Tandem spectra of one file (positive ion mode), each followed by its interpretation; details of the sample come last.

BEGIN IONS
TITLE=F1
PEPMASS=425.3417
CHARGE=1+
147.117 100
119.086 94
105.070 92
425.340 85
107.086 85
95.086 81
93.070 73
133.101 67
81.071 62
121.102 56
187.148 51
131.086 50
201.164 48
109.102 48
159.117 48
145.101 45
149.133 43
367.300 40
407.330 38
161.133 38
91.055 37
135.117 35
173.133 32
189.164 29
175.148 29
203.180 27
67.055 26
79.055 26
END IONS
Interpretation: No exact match. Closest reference: Asiatic Acid, CC1CCC2(C(=O)O)CCC3(C)C(=CCC4C5(C)CC(O)C(O)C(C)(CO)C5CCC43C)C2C1C ([M+H-H2O]+ 471.3469), shifted by -46.0055 (-CH2O2). Ion formula C29H45O2+. The formula is firmer than the structure. Energy setting: 27.5.
Peak formulas, by exact mass: m/z 67.055 C5H7+ | m/z 79.055 C6H7+ | m/z 81.071 C6H9+ | m/z 91.055 C7H7+ | m/z 93.070 C7H9+ | m/z 95.086 C7H11+ | m/z 105.070 C8H9+ | m/z 107.086 C8H11+ | m/z 109.102 C8H13+ | m/z 119.086 C9H11+ | m/z 121.102 C9H13+ | m/z 131.086 C10H11+ | m/z 133.101 C10H13+ | m/z 135.117 C10H15+ | m/z 145.101 C11H13+ | m/z 147.117 C11H15+ | m/z 149.133 C11H17+ | m/z 159.117 C12H15+ | m/z 161.133 C12H17+ | m/z 173.133 C13H17+ | m/z 175.148 C13H19+ | m/z 187.148 C14H19+ | m/z 189.164 C14H21+ | m/z 201.164 C15H21+ | m/z 203.180 C15H23+ | m/z 425.340 precursor

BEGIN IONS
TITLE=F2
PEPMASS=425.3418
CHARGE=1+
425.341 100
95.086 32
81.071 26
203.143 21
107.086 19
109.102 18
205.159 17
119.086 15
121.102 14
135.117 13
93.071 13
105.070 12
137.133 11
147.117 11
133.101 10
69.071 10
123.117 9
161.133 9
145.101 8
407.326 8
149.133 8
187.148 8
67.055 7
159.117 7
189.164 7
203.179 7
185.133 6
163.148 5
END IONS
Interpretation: Level 3: related to the [M+H]+ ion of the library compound, CC(=CCCC(C)C1CCC2(C)C3=CCC4C(C)(C)C(=O)CCC4(C)C3CCC12C)C(=O)O, with -CH2O (-30.0106 Da). Formula C29H44O2, [M+H]+. The formula is firmer than the structure. Energy setting: 27.5.
Peak formulas, by exact mass: m/z 67.055 C5H7+ | m/z 69.071 C5H9+ | m/z 81.071 C6H9+ | m/z 93.071 C7H9+ | m/z 95.086 C7H11+ | m/z 105.070 C8H9+ | m/z 107.086 C8H11+ | m/z 109.102 C8H13+ | m/z 119.086 C9H11+ | m/z 121.102 C9H13+ | m/z 123.117 C9H15+ | m/z 133.101 C10H13+ | m/z 135.117 C10H15+ | m/z 137.133 C10H17+ | m/z 145.101 C11H13+ | m/z 147.117 C11H15+ | m/z 149.133 C11H17+ | m/z 159.117 C12H15+ | m/z 161.133 C12H17+ | m/z 163.148 C12H19+ | m/z 187.148 C14H19+ | m/z 189.164 C14H21+ | m/z 203.179 C15H23+ | m/z 205.159 C14H21O+ | m/z 425.341 precursor

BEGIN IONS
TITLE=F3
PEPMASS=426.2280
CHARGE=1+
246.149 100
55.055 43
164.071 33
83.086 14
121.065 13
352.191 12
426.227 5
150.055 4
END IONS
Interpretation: Composition C25H32NO5+; not identified further. Energy setting: 27.5.
Peak formulas, by exact mass: m/z 55.055 C4H7+ | m/z 83.086 C6H11+ | m/z 121.065 C8H9O+ | m/z 150.055 C8H8NO2+ | m/z 164.071 C9H10NO2+ | m/z 246.149 C15H20NO2+ | m/z 352.191 C22H26NO3+ (C3H6O2 lost) | m/z 426.227 precursor

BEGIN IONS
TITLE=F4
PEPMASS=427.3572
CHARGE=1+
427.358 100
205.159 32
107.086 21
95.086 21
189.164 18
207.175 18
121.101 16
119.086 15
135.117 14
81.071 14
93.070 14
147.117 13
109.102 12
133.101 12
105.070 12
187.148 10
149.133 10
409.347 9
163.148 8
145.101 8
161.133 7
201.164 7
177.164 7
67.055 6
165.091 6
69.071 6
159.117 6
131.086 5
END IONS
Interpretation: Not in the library, but it fragments like a known compound (CC(=CCCC(C)C1CCC2(C)C3=CCC4C(C)(C)C(=O)CCC4(C)C3CCC12C)C(=O)O) offset by -27.9949 = -CO. Ion C29H47O2+, neutral C29H46O2. The formula is firmer than the structure. Energy setting: 27.5.
Peak formulas, by exact mass: m/z 67.055 C5H7+ | m/z 69.071 C5H9+ | m/z 81.071 C6H9+ | m/z 93.070 C7H9+ | m/z 95.086 C7H11+ | m/z 105.070 C8H9+ | m/z 107.086 C8H11+ | m/z 109.102 C8H13+ | m/z 119.086 C9H11+ | m/z 121.101 C9H13+ | m/z 131.086 C10H11+ | m/z 133.101 C10H13+ | m/z 135.117 C10H15+ | m/z 145.101 C11H13+ | m/z 147.117 C11H15+ | m/z 149.133 C11H17+ | m/z 159.117 C12H15+ | m/z 161.133 C12H17+ | m/z 163.148 C12H19+ | m/z 177.164 C13H21+ | m/z 187.148 C14H19+ | m/z 189.164 C14H21+ | m/z 201.164 C15H21+ | m/z 205.159 C14H21O+ | m/z 207.175 C14H23O+ | m/z 409.347 C29H45O+ (H2O lost) | m/z 427.358 precursor

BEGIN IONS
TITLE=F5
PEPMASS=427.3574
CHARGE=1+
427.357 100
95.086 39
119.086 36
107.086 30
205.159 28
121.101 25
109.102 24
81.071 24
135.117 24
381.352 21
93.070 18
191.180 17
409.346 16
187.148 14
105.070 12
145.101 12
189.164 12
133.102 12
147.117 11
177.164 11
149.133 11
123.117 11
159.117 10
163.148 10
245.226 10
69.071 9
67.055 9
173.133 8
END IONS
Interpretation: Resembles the [M+H-H2O]+ spectrum of Dipterocarpol (CC(C)=CCCC(C)(O)C1CCC2(C)C1CCC1C3(C)CCC(=O)C(C)(C)C3CCC12C, m/z 425.3778); the precursor differs by +O -CH2. Ion formula C29H47O2+. Treat the relationship as a lead only. Energy setting: 27.5.
Peak formulas, by exact mass: m/z 67.055 C5H7+ | m/z 69.071 C5H9+ | m/z 81.071 C6H9+ | m/z 93.070 C7H9+ | m/z 95.086 C7H11+ | m/z 105.070 C8H9+ | m/z 107.086 C8H11+ | m/z 109.102 C8H13+ | m/z 119.086 C9H11+ | m/z 121.101 C9H13+ | m/z 123.117 C9H15+ | m/z 133.102 C10H13+ | m/z 135.117 C10H15+ | m/z 145.101 C11H13+ | m/z 147.117 C11H15+ | m/z 149.133 C11H17+ | m/z 159.117 C12H15+ | m/z 163.148 C12H19+ | m/z 173.133 C13H17+ | m/z 177.164 C13H21+ | m/z 187.148 C14H19+ | m/z 189.164 C14H21+ | m/z 191.180 C14H23+ | m/z 205.159 C14H21O+ | m/z 409.346 C29H45O+ (H2O lost) | m/z 427.357 precursor

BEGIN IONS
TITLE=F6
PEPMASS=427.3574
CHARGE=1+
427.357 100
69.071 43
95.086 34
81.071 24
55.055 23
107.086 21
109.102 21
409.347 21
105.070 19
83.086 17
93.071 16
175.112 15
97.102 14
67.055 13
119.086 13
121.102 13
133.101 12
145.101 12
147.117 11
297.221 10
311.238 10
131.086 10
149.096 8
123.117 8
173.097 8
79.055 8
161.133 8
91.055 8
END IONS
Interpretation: Ion C29H47O2+, likely [M+H]+ of C29H46O2; structure open. Likely class: Steroids and steroid derivatives. Energy setting: 27.5.
Peak formulas, by exact mass: m/z 55.055 C4H7+ | m/z 67.055 C5H7+ | m/z 69.071 C5H9+ | m/z 79.055 C6H7+ | m/z 81.071 C6H9+ | m/z 83.086 C6H11+ | m/z 91.055 C7H7+ | m/z 93.071 C7H9+ | m/z 95.086 C7H11+ | m/z 97.102 C7H13+ | m/z 105.070 C8H9+ | m/z 107.086 C8H11+ | m/z 109.102 C8H13+ | m/z 119.086 C9H11+ | m/z 121.102 C9H13+ | m/z 123.117 C9H15+ | m/z 131.086 C10H11+ | m/z 133.101 C10H13+ | m/z 145.101 C11H13+ | m/z 147.117 C11H15+ | m/z 149.096 C10H13O+ | m/z 161.133 C12H17+ | m/z 173.097 C12H13O+ | m/z 175.112 C12H15O+ | m/z 297.221 C21H29O+ | m/z 311.238 C22H31O+ | m/z 409.347 C29H45O+ (H2O lost) | m/z 427.357 precursor

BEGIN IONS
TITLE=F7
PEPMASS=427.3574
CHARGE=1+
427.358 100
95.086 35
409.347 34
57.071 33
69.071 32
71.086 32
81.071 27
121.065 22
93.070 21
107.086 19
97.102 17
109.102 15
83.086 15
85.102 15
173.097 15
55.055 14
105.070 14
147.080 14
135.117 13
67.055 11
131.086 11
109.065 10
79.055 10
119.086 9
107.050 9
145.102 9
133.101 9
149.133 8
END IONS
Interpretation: Composition C29H47O2+; not identified further. Likely class: Steroids and steroid derivatives. Energy setting: 27.5.
Peak formulas, by exact mass: m/z 55.055 C4H7+ | m/z 57.071 C4H9+ | m/z 67.055 C5H7+ | m/z 69.071 C5H9+ | m/z 71.086 C5H11+ | m/z 79.055 C6H7+ | m/z 81.071 C6H9+ | m/z 83.086 C6H11+ | m/z 85.102 C6H13+ | m/z 93.070 C7H9+ | m/z 95.086 C7H11+ | m/z 97.102 C7H13+ | m/z 105.070 C8H9+ | m/z 107.050 C7H7O+ | m/z 107.086 C8H11+ | m/z 109.065 C7H9O+ | m/z 109.102 C8H13+ | m/z 119.086 C9H11+ | m/z 121.065 C8H9O+ | m/z 131.086 C10H11+ | m/z 133.101 C10H13+ | m/z 135.117 C10H15+ | m/z 145.102 C11H13+ | m/z 147.080 C10H11O+ | m/z 149.133 C11H17+ | m/z 173.097 C12H13O+ | m/z 409.347 C29H45O+ (H2O lost) | m/z 427.358 precursor

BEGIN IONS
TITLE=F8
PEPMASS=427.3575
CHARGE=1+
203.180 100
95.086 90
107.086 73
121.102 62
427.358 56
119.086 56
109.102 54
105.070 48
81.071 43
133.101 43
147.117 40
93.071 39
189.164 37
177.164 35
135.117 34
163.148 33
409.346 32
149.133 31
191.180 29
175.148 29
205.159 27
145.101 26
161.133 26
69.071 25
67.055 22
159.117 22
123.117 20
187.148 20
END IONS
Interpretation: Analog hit: Allobetulin | CC1(C)CCC23CCC4(C)C(CCC5C6(C)CCC(O)C(C)(C)C6CCC54C)C2C1OC3 | [M+H]+ | delta -16.0313 | -CH4. That gives C29H46O2 ([M+H]+). Energy setting: 27.5.
Peak formulas, by exact mass: m/z 67.055 C5H7+ | m/z 69.071 C5H9+ | m/z 81.071 C6H9+ | m/z 93.071 C7H9+ | m/z 95.086 C7H11+ | m/z 105.070 C8H9+ | m/z 107.086 C8H11+ | m/z 109.102 C8H13+ | m/z 119.086 C9H11+ | m/z 121.102 C9H13+ | m/z 123.117 C9H15+ | m/z 133.101 C10H13+ | m/z 135.117 C10H15+ | m/z 145.101 C11H13+ | m/z 147.117 C11H15+ | m/z 149.133 C11H17+ | m/z 159.117 C12H15+ | m/z 161.133 C12H17+ | m/z 163.148 C12H19+ | m/z 175.148 C13H19+ | m/z 177.164 C13H21+ | m/z 187.148 C14H19+ | m/z 189.164 C14H21+ | m/z 191.180 C14H23+ | m/z 203.180 C15H23+ | m/z 205.159 C14H21O+ | m/z 409.346 C29H45O+ (H2O lost) | m/z 427.358 precursor

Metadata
Source given for the study: Osmanthus fragrans
Instrument: Q Exactive
Dataset: Reference metabolome of Osmanthus fragrans, several tissues, redundant spectra removed
